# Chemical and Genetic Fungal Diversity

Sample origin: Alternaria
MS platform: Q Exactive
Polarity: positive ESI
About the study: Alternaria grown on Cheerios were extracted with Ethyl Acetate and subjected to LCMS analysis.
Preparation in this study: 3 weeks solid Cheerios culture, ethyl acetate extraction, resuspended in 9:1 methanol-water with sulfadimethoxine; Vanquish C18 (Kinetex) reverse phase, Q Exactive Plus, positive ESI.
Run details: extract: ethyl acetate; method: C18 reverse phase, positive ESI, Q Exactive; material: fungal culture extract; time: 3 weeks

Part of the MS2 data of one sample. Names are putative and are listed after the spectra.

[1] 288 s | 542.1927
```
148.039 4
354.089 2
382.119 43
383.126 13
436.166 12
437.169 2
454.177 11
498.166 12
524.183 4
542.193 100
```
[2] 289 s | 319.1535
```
57.070 66 <C4H9+>
81.070 12 <C6H9+>
109.101 28 <C8H13+>
123.080 15 <C8H11O+ loss of C10H12O4>
189.091 10 <C12H13O2+ loss of C6H10O3>
191.070 100 <C11H11O3+ loss of C7H12O2>
217.086 24 <C13H13O3+ loss of C5H10O2>
219.065 90 <C12H11O4+ loss of C6H12O>
301.143 47 <C18H21O4+ loss of H2O>
319.153 86 <precursor>
```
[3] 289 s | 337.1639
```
57.070 65 <C4H9+>
81.070 33 <C6H9+>
109.101 80 <C8H13+>
191.070 100 <C11H11O3+ loss of C7H14O3>
217.086 33 <C13H13O3+ loss of C5H12O3>
219.065 56 <C12H11O4+ loss of C6H14O2>
301.143 80 <C18H21O4+ loss of 2 H2O>
301.215 40
319.153 74 <C18H23O5+ loss of H2O>
319.226 54
```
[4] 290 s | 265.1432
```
55.018 27 <C3H3O+>
69.033 12 <C4H5O+ loss of C11H16O3>
83.085 7 <C6H11+ loss of C9H10O4>
93.070 7 <C7H9+ loss of C8H12O4>
111.080 100 <C7H11O+ loss of C8H10O3>
139.039 8 <C7H7O3+ loss of C8H14O>
155.070 34 <C8H11O3+ loss of C7H10O>
168.078 17 <C9H12O3+•>
203.106 8 <C13H15O2+ loss of C2H6O2>
234.148 29
```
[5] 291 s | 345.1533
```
69.033 100 <C4H5O+>
87.044 5 <C4H7O2+>
155.070 15 <C8H11O3+ loss of C8H14O5>
```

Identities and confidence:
1 (542.1927): Not annotated.
2 (319.1535): Ion formula C18H23O5+; adduct and structure open. Co-elutes with 3, which gives this ion as a fragment: possibly formed in the source.
3 (337.1639): C18H25O6+; most likely C18H24O6 as [M+H]+. No structure assigned.
4 (265.1432): C15H21O4+; most likely C15H20O4 as [M+H]+. No structure assigned.
5 (345.1533): C16H25O8+; most likely C16H24O8 as [M+H]+. No structure assigned.
Ranked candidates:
  CC1CC(=O)OC(C)CC(=O)OC(C)CC(=O)OC(C)CC(=O)O1 as [M+H]+: 44%
  CC1CC(=O)OC(C)C(=O)CCC(=O)OC(C)C(O)CCC(=O)O1 as [M+H]+: 9%
  CC(O)CC(=O)OC(C)CC(=O)OC(C)CC(=O)OC(C)CC(=O)O as [M+H-H2O]+: 4%
  CC1CC(=O)OC(C)CC(=O)OC(C)CC(O)C(O)C=CC(=O)O1 as [M+H]+ (in silico): 3%
  none of these: 40%
